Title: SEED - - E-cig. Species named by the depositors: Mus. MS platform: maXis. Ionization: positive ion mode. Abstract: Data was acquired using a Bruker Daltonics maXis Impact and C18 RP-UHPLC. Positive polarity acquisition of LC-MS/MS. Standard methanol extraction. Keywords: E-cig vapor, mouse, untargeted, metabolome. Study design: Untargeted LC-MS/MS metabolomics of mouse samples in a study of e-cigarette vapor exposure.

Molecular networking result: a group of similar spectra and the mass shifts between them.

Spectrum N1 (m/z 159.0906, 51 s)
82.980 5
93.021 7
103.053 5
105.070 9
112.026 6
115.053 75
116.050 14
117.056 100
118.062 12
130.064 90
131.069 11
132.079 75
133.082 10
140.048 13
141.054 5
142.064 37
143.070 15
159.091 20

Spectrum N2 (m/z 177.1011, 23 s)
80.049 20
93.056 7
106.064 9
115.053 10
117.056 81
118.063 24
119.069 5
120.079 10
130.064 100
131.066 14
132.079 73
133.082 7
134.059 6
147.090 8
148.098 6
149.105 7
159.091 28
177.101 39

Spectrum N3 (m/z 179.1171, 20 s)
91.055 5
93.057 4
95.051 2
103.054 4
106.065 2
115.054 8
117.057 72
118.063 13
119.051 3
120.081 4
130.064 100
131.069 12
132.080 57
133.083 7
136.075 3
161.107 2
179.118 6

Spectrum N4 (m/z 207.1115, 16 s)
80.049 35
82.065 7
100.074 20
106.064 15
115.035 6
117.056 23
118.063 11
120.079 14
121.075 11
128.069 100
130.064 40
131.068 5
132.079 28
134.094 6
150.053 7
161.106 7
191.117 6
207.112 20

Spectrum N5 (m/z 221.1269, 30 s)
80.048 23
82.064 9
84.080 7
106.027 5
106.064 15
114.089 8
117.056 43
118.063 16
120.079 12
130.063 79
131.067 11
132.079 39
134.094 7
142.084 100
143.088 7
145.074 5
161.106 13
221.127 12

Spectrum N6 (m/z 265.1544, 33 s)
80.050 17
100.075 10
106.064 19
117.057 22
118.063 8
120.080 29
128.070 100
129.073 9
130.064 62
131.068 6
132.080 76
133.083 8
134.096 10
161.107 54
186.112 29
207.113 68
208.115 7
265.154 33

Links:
N3 - N2: 2.016 (+H2)
N3 - N1: 20.026 (+H4O)
N5 - N2: 44.026 (+C2H4O)
N4 - N2: 30.010 (+CH2O)
N6 - N5: 44.027 (+C2H4O)

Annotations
N3: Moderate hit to Nicotine-N-oxide, C[N+]1([O-])CCCC1c1cccnc1; C10H14N2O as [M+H]+. The formula is firmer than the structure. Class: Organoheterocyclic compounds > Pyridines and derivatives.
N2: Tentative: N-Formylnornicotine (C10H12N2O, [M+H]+), O=CN1CCCC1c1cccnc1, or a close isomer. Belongs to Organoheterocyclic compounds > Pyridines and derivatives.
N1: Composition C10H11N2+; not identified further. Class: Indoles and derivatives.
N5: N2 +C2H4O, so C12H16N2O2 as [M+H]+; structure inferred from the neighbour only.
N4: C11H15N2O2+; most likely C11H14N2O2 as [M+H]+. No structure assigned.
N6: C14H21N2O3+ fits the precursor and fragments; [M+H]+ of C14H20N2O3. Structure not assigned.
